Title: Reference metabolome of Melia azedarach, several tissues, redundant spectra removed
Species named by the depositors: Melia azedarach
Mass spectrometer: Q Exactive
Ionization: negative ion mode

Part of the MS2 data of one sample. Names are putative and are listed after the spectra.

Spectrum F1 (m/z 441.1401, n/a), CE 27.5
# vs above 60% of base peak
265.0928 [C10H17O8-], 441.1402 [precursor]
# s 25-60%
103.0401 [C4H7O3-], 134.0374 [C8H6O2-•], 193.0493, 175.0399 [C10H7O3-], 59.0138 [C2H3O2-]
# m 5-25%
85.0295 [C4H5O2-], 160.0167, 235.0595, 71.0138 [C3H3O2-], 89.0244 [C3H5O3-], 101.0245 [C4H5O3-], 191.0715 [C11H11O3-], 176.0479, 150.0558, 106.0662, 113.0246 [C5H5O3-], 149.0720, 149.0605 [C9H9O2-], 161.0244 [C9H5O3-], 119.0351 [C4H7O4-]
Spectrum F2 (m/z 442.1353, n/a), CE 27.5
# vs above 60% of base peak
106.0662 [C7H8N-], 442.1353 [precursor], 150.0560 [C8H8NO2-]
# s 25-60%
192.0666 [C10H10NO3-], 164.0717 [C9H10NO2-], 103.0400 [C4H7O3-]
# m 5-25%
398.1455 [C18H24NO9- (loss of CO2)], 194.0460 [C9H8NO4-], 265.0928 [C10H17O8-], 108.0817 [C7H10N-], 85.0295 [C4H5O2-], 71.0138 [C3H3O2-], 59.0138 [C2H3O2-], 296.0767, 236.0564 [C11H10NO5-]
# w below 5%
247.0814, 101.0244 [C4H5O3-]
Spectrum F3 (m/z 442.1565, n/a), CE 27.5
# vs above 60% of base peak
61.9883
# m 5-25%
99.0452 [C5H7O2-], 57.0345 [C3H5O-], 59.0138 [C2H3O2-], 379.1609, 101.0244 [C4H5O3-], 235.1187 [C10H19O6-], 125.0244 [C6H5O3-]
Spectrum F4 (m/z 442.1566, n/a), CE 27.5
# vs above 60% of base peak
61.9883
# m 5-25%
59.0138 [C2H3O2-], 99.0452 [C5H7O2-], 57.0345 [C3H5O-], 379.1608, 101.0244 [C4H5O3-], 235.1186 [C10H19O6-], 125.0245 [C6H5O3-]
Spectrum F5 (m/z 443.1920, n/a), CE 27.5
# vs above 60% of base peak
59.0138 [C2H3O2-], 153.0921 [C9H13O2-]
# s 25-60%
221.1182 [C13H17O3-]
# m 5-25%
71.0138 [C3H3O2-], 138.0688 [C8H10O2-•], 73.0295 [C3H5O2-], 165.0920 [C10H13O2-], 239.1287 [C13H19O4-], 151.0764 [C9H11O2-], 85.0295 [C4H5O2-], 101.0244 [C4H5O3-], 113.0244 [C5H5O3-], 152.0842, 221.0465 [C11H9O5-]
# w below 5%
206.0951, 161.0455 [C6H9O5-]
Spectrum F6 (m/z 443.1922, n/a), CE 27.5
# vs above 60% of base peak
153.0922 [C9H13O2-], 59.0138 [C2H3O2-]
# s 25-60%
221.1182 [C13H17O3-]
# m 5-25%
165.0920 [C10H13O2-], 138.0687 [C8H10O2-•], 239.1290 [C13H19O4-], 151.0766 [C9H11O2-], 73.0295 [C3H5O2-], 71.0138 [C3H3O2-], 152.0843 [C9H12O2-•], 85.0295 [C4H5O2-], 101.0245 [C4H5O3-]
# w below 5%
139.0770 [C8H11O2-], 203.1078 [C13H15O2-]
Spectrum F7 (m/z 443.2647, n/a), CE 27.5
# vs above 60% of base peak
59.0138 [C2H3O2-]
# m 5-25%
309.2068
# w below 5%
291.1968 [C18H27O3-]
Spectrum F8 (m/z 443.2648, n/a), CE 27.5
# vs above 60% of base peak
59.0138 [C2H3O2-]
# m 5-25%
309.2076 [C18H29O4-], 197.1180 [C11H17O3-]
# w below 5%
291.1966 [C18H27O3-], 91.0399 [C3H7O3-]
Spectrum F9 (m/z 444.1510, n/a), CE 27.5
# vs above 60% of base peak
444.1508 [precursor], 152.0717 [C8H10NO2-], 108.0819 [C7H10N-]
# s 25-60%
166.0872 [C9H12NO2-], 194.0821 [C10H12NO3-], 103.0401 [C4H7O3-]
# m 5-25%
196.0613 [C9H10NO4-], 400.1608, 85.0295 [C4H5O2-], 238.0718 [C11H12NO5-], 298.0930, 265.0929 [C10H17O8-], 71.0138 [C3H3O2-], 59.0138 [C2H3O2-]
# w below 5%
120.0819 [C8H10N-], 57.0345 [C3H5O-], 148.0768 [C9H10NO-], 101.0244 [C4H5O3-]
Spectrum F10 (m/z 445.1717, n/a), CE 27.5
# vs above 60% of base peak
85.0295 [C4H5O2-]
# s 25-60%
191.0197 [C6H7O7-], 59.0138 [C2H3O2-]
# m 5-25%
147.0300 [C5H7O5-], 445.1654, 57.0345 [C3H5O-], 401.1810, 71.0138 [C3H3O2-], 129.0194 [C5H5O4-], 153.0921 [C9H13O2-], 101.0243 [C4H5O3-], 209.0307 [C6H9O8-], 103.0403 [C4H7O3-], 191.1440 [C13H19O-]
# w below 5%
111.0090 [C5H3O3-], 61.9883, 197.0821 [C10H13O4-], 89.0244 [C3H5O3-]
Spectrum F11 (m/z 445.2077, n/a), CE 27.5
# vs above 60% of base peak
59.0138 [C2H3O2-]
# s 25-60%
89.0244 [C3H5O3-]
# m 5-25%
179.0562 [C6H11O6-], 71.0138 [C3H3O2-], 119.0349 [C4H7O4-], 101.0244 [C4H5O3-], 113.0244 [C5H5O3-], 161.0455 [C6H9O5-]
Spectrum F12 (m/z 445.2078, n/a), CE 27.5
# vs above 60% of base peak
59.0138 [C2H3O2-]
# m 5-25%
89.0244 [C3H5O3-], 71.0138 [C3H3O2-], 101.0244 [C4H5O3-], 119.0350 [C4H7O4-], 113.0245 [C5H5O3-], 179.0562 [C6H11O6-], 445.2112 [precursor], 223.1337 [C13H19O3-], 85.0295 [C4H5O2-], 205.1235 [C13H17O2-], 73.0294 [C3H5O2-], 161.0454 [C6H9O5-], 61.9883, 137.0972 [C9H13O-]
Spectrum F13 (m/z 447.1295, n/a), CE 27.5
# vs above 60% of base peak
137.0244 [C7H5O3-]
# s 25-60%
243.0660 [C14H11O4-], 93.0346 [C6H5O-]
# m 5-25%
199.0764 [C13H11O2-]
Spectrum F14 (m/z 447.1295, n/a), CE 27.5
# vs above 60% of base peak
243.0660 [C14H11O4-]
# m 5-25%
108.0217 [C6H4O2-•], 152.0115 [C7H4O4-•], 135.0089, 91.0189, 123.0088, 244.0693
# w below 5%
447.1300 [precursor]
Spectrum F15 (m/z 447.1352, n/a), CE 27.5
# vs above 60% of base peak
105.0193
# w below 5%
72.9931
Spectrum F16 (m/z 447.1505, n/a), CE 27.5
# vs above 60% of base peak
225.0767 [C11H13O5-], 59.0138 [C2H3O2-]
# s 25-60%
180.0427, 195.0661
# m 5-25%
210.0533 [C10H10O5-•], 165.0194, 195.0296 [C9H7O5-], 71.0138 [C3H3O2-], 89.0245
# w below 5%
101.0243 [C4H5O3-]
Spectrum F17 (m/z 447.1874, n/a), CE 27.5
# vs above 60% of base peak
447.1866 [precursor], 155.1078 [C9H15O2-]
# s 25-60%
199.0975 [C10H15O4-], 103.0402 [C4H7O3-]
# m 5-25%
241.1080 [C12H17O5-], 137.0972 [C9H13O-], 59.0138 [C2H3O2-], 85.0294 [C4H5O2-], 301.1292 [C14H21O7-], 361.1506 [C16H25O9- (loss of C4H6O2)], 265.0925, 87.0452 [C4H7O2-], 101.0243 [C4H5O3-], 71.0138 [C3H3O2-]
# w below 5%
169.1235 [C10H17O2-], 73.0295 [C3H5O2-], 213.1129 [C11H17O4-], 57.0345 [C3H5O-], 181.0869 [C10H13O3-]
Spectrum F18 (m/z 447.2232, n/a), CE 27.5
# vs above 60% of base peak
447.2236 [precursor]
# s 25-60%
59.0138 [C2H3O2-]
# m 5-25%
225.1495 [C13H21O3-], 73.0294 [C3H5O2-], 61.9883, 71.0138 [C3H3O2-], 101.0244 [C4H5O3-], 405.2125
# w below 5%
85.0295 [C4H5O2-], 387.2024 [C19H31O8- (loss of C2H4O2)], 83.0138 [C4H3O2-], 113.0244 [C5H5O3-], 89.0245 [C3H5O3-]
Spectrum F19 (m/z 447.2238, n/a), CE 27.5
# vs above 60% of base peak
59.0138 [C2H3O2-]
# m 5-25%
71.0138 [C3H3O2-], 89.0245 [C3H5O3-], 101.0245 [C4H5O3-], 387.2027 [C19H31O8- (loss of C2H4O2)], 61.9883, 405.2128 [C19H33O9- (loss of C2H2O)], 179.0560 [C6H11O6-], 113.0244 [C5H5O3-]
# w below 5%
85.0295 [C4H5O2-], 119.0352 [C4H7O4-], 73.0294 [C3H5O2-], 161.0456 [C6H9O5-]
Spectrum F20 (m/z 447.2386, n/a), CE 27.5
# vs above 60% of base peak
145.0296 [C9H5O2-], 447.2388 [precursor]
# s 25-60%
119.0503 [C8H7O-], 163.0401 [C9H7O3-]
# m 5-25%
301.2020 [C16H29O5-], 117.0347 [C8H5O-], 221.1911 [C15H25O-], 283.1915 [C16H27O4-], 265.1805
Spectrum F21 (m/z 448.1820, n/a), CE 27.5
# vs above 60% of base peak
61.9883
# s 25-60%
59.0138 [C2H3O2-]
# w below 5%
389.2180
Spectrum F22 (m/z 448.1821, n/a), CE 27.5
# vs above 60% of base peak
61.9883
# m 5-25%
59.0138 [C2H3O2-]
Spectrum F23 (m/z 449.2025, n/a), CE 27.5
# vs above 60% of base peak
449.2023 [precursor], 269.1393 [C14H21O5-], 59.0138 [C2H3O2-]
# m 5-25%
209.1182 [C12H17O3-], 71.0138 [C3H3O2-], 89.0244 [C3H5O3-], 101.0244 [C4H5O3-], 225.1496 [C13H21O3-], 207.1388 [C13H19O2-], 99.0452 [C5H7O2-], 113.0245 [C5H5O3-], 307.1032, 85.0293 [C4H5O2-], 73.0296 [C3H5O2-]
# w below 5%
103.0400 [C4H7O3-], 251.1279, 119.0352 [C4H7O4-], 265.0931 [C10H17O8-], 270.1422
Spectrum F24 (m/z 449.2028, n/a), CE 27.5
# vs above 60% of base peak
449.2016 [precursor], 201.1131 [C10H17O4-]
# s 25-60%
139.1129 [C9H15O-], 59.0138 [C2H3O2-]
# m 5-25%
103.0401 [C4H7O3-], 85.0295 [C4H5O2-], 71.0138 [C3H3O2-], 61.9882, 225.1131 [C12H17O4-], 101.0244 [C4H5O3-], 243.1241 [C12H19O5-], 93.0346 [C6H5O-], 405.2131 [C19H33O9- (loss of CO2)], 173.0457 [C7H9O5-], 215.1286 [C11H19O4-], 57.0345 [C3H5O-], 191.0559 [C7H11O6-], 87.0086 [C3H3O3-], 363.1648, 265.0935 [C10H17O8-], 113.0245 [C5H5O3-], 73.0295 [C3H5O2-]
Spectrum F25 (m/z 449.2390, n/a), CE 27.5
# vs above 60% of base peak
59.0138 [C2H3O2-]
# s 25-60%
449.2390 [precursor], 389.2182 [C19H33O8- (loss of C2H4O2)]
# m 5-25%
71.0138 [C3H3O2-], 101.0244 [C4H5O3-], 89.0245 [C3H5O3-], 85.0295 [C4H5O2-], 201.1131 [C10H17O4-], 61.9884, 161.0455 [C6H9O5-], 103.0400 [C4H7O3-], 113.0246 [C5H5O3-], 73.0296 [C3H5O2-], 119.0351 [C4H7O4-]
# w below 5%
57.0345 [C3H5O-]

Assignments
F1 (441.1401): Ion formula C20H25O11-; adduct and structure open.
F2 (442.1353): Ion formula probably C19H24NO11-. Confidence 0.58.
F3 (442.1565): The ion is best explained as C16H28NO13-.
F4 (442.1566): The ion is best explained as C16H28NO13-.
F5 (443.1920): C21H31O10-; most likely C21H32O10 as [M-H]-. No structure assigned.
F6 (443.1922): C21H31O10-; most likely C21H32O10 as [M-H]-. No structure assigned.
F7 (443.2647): Ion formula C23H39O8-; adduct and structure open. Confidence 0.95.
F8 (443.2648): Ion formula C23H39O8-; adduct and structure open.
F9 (444.1510): Ion formula C19H26NO11-; adduct and structure open. Confidence 0.90.
F10 (445.1717): C20H29O11-; most likely C20H30O11 as [M-H]-. No structure assigned.
F11 (445.2077): C21H33O10-; most likely C21H34O10 as [M-H]-. No structure assigned. Likely class: Prenol lipids.
Candidates, with the chance of each: CC(C=CC1(O)C(C)(C)CC(OC2OC(CO)C(O)C(O)C2O)CC1(C)O)=CC(=O)O as [M-H]-: 0.05 | CC(=O)C=CC=C1C(C)(C)CC(OC2OC(CO)C(O)C(O)C2O)CC1(C)O as [M+HCOO]-: 0.04 | CC(=CCC(COC1OC(CO)C(O)C(O)C1O)C(C)C(=O)O)CC1CC(C)C(=O)O1 as [M-H]-: 0.03 | not listed: 0.88
F12 (445.2078): C21H33O10-; most likely C21H34O10 as [M-H]-. No structure assigned. Likely class: Prenol lipids. Confidence 0.71.
Candidates, with the chance of each: CC(C=CC1(O)C(C)(C)CC(OC2OC(CO)C(O)C(O)C2O)CC1(C)O)=CC(=O)O as [M-H]-: 0.05 | CC(=O)C=CC=C1C(C)(C)CC(OC2OC(CO)C(O)C(O)C2O)CC1(C)O as [M+HCOO]-: 0.04 | CC(=CCC(COC1OC(CO)C(O)C(O)C1O)C(C)C(=O)O)CC1CC(C)C(=O)O1 as [M-H]-: 0.03 | not listed: 0.88
F13 (447.1295): C22H23O10-; most likely C22H24O10 as [M-H]-. No structure assigned.
F14 (447.1295): C22H23O10-; most likely C22H24O10 as [M-H]-. No structure assigned.
F15 (447.1352): Unassigned.
F16 (447.1505): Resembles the [M+CH3COO]- spectrum of 2-[(4-hydroxy-3,5-dimethoxyphenyl)methoxy]-6-(hydroxymethyl)oxane-3,4,5-triol (COc1cc(COC2OC(CO)C(O)C(O)C2O)cc(OC)c1O, m/z 405.1402); the precursor differs by +C2H2O. (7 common, 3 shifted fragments) That gives C17H24O10 ([M+CH3COO]-). The link is tentative.
F17 (447.1874): C20H31O11-; most likely C20H32O11 as [M-H]-. No structure assigned.
F18 (447.2232): Ion formula C21H35O10-; adduct and structure open. Likely class: Prenol lipids. Confidence 1.00.
F19 (447.2238): Ion formula C21H35O10-; adduct and structure open. Likely class: Prenol lipids.
F20 (447.2386): Ion formula C25H35O7-; adduct and structure open. Confidence 1.00.
F21 (448.1820): The ion is best explained as C19H30NO11-.
F22 (448.1821): The ion is best explained as C19H30NO11-.
F23 (449.2025): C20H33O11-; most likely C20H34O11 as [M-H]-. No structure assigned.
Candidates for C20H34O11 [M-H]-, with the chance of each: CC(CC=CCC(C)C(CC(=O)O)OC1OC(CO)C(O)C(O)C1O)C(O)CC(=O)O: 0.24 | not listed: 0.76
F24 (449.2028): Ion formula C20H33O11-; adduct and structure open.
F25 (449.2390): Ion formula C21H37O10-; adduct and structure open. Confidence 1.00.
